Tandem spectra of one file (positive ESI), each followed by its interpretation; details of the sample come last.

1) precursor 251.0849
84.0444 , 2; 167.9933 , 2; 170.0965 , 3; 171.0916 , 1; 171.1039 , 6; 219.0713 , 2; 220.0792 , 3; 236.0617 , 69 <C11H12N2O2S+•>; 237.0640 , 11; 251.0852 , 100 <C12H15N2O2S+ (precursor)>
-> Dansylamide, CN(C)c1cccc2c(S(N)(=O)=O)cccc12 or a close isomer (C12H14N2O2S, [M+H]+). Class: Naphthalenes. Retention time: 1305 s.
Possible structures for C12H14N2O2S [M+H]+ (probability): Dansylamide, CN(C)c1cccc2c(S(N)(=O)=O)cccc12 (0.48); something else (0.52)

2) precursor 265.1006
57.0708 , 21 <C4H9+>; 69.0707 , 8 <C5H9+ (C8H8N2O2S lost)>; 81.0706 , 8 <C6H9+ (C7H8N2O2S lost)>; 95.0862 , 10 <C7H11+ (C6H6N2O2S lost)>; 109.1016 , 11 <C8H13+ (C5H4N2O2S lost)>; 121.1015 , 7 <C9H13+ (C4H4N2O2S lost)>; 143.0733 , 8 <C10H9N+•>; 156.0810 , 7 <C11H10N+ (C2H7NO2S lost)>; 157.0889 , 60 <C11H11N+•>; 158.0604 , 33 <C10H8NO+ (C3H9NOS lost)>; 158.0933 , 7; 160.0760 , 12 <C10H10NO+ (C3H7NOS lost)>; 171.1049 , 9; 172.0760 , 35 <C11H10NO+ (C2H7NOS lost)>; 173.0813 , 9; 220.9907 , 9; 250.0774 , 63 <C12H14N2O2S+•>; 265.1007 , 100 <C13H17N2O2S+ (precursor)>
-> Ion C13H17N2O2S+, likely [M+H]+ of C13H16N2O2S; structure open. Class: Naphthalenes. Retention time: 1308 s.

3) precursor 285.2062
57.0707 , 22 <C4H9+>; 69.0706 , 59 <C5H9+>; 83.0862 , 21 <C6H11+>; 95.0861 , 24 <C7H11+ (C9H18O4 lost)>; 97.1018 , 40 <C7H13+ (C9H16O4 lost)>; 109.1016 , 34 <C8H13+ (C8H16O4 lost)>; 111.1173 , 63 <C8H15+ (C8H14O4 lost)>; 119.9940 , 75; 121.1015 , 20 <C9H13+ (C7H16O4 lost)>; 123.1172 , 25 <C9H15+ (C7H14O4 lost)>; 137.0963 , 24 <C9H13O+ (C7H16O3 lost)>; 155.1068 , 33 <C9H15O2+ (C7H14O2 lost)>; 166.9861 , 26; 203.1798 , 58 <C15H23+ (CH6O4 lost)>; 221.1903 , 100 <C15H25O+ (CH2O2 + H2O lost)>; 240.2323 , 20; 249.1850 , 42; 267.1959 , 57 <C16H27O3+ (H2O lost)>
-> The ion is C16H29O4+. Retention time: 1310 s.

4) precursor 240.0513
55.0551 , 5 <C4H7+ (C7H7NOS2 lost)>; 57.0707 , 10 <C4H9+ (C7H5NOS2 lost)>; 69.0707 , 7 <C5H9+ (C6H5NOS2 lost)>; 72.0452 , 15 <C3H6NO+ (C8H8S2 lost)>; 73.0656 , 5 <C4H9O+ (C7H5NS2 lost)>; 88.0222 , 21 <C3H6NS+ (C8H8OS lost)>; 95.0861 , 8 <C7H11+ (C4H3NOS2 lost)>; 109.1017 , 7 <C8H13+ (C3HNOS2 lost)>; 119.9941 , 13 <C3H6NS2+ (C8H8O lost)>; 121.1017 , 7 <C9H13+ (C2HNOS2 lost)>; 123.0808 , 8 <C8H11O+ (C3H3NS2 lost)>; 167.9939 , 100 <C7H6NS2+ (C4H8O lost)>; 168.9970 , 6; 181.9732 , 24 <C7H4NOS2+ (C4H10 lost)>; 198.9583 , 6; 222.0409 , 73 <C11H12NS2+ (H2O lost)>; 223.0438 , 7; 240.0506 , 22 <C11H14NOS2+ (precursor)>
-> Ion C11H14NOS2+, likely [M+H]+ of C11H13NOS2; structure open. Class: Benzothiazoles. Retention time: 1315 s.
Possible structures for C11H13NOS2 [M+H]+ (probability): 3-(1,3-benzothiazol-2-ylsulfanyl)butan-2-ol, CC(O)C(C)Sc1nc2ccccc2s1 (0.23); 1-(1,3-benzothiazol-2-ylsulfanyl)butan-2-ol, CCC(O)CSc1nc2ccccc2s1 (0.16); 4-(1,3-benzothiazol-2-ylsulfanyl)butan-2-ol, CC(O)CCSc1nc2ccccc2s1 (0.05); something else (0.56)

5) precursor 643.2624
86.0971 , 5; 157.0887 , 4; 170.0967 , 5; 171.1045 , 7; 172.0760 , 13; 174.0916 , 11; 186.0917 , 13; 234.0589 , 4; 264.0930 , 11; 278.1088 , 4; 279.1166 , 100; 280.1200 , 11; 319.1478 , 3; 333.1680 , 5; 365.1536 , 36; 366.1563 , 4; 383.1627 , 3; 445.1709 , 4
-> No confident match or formula. Retention time: 1322 s.

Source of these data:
Source given for the study: environmental samples
Study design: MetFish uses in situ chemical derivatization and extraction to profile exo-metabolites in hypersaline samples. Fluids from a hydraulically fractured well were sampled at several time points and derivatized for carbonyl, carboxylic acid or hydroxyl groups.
Run details: material: fracking fluid; method: amino acid targeted analysis
Project: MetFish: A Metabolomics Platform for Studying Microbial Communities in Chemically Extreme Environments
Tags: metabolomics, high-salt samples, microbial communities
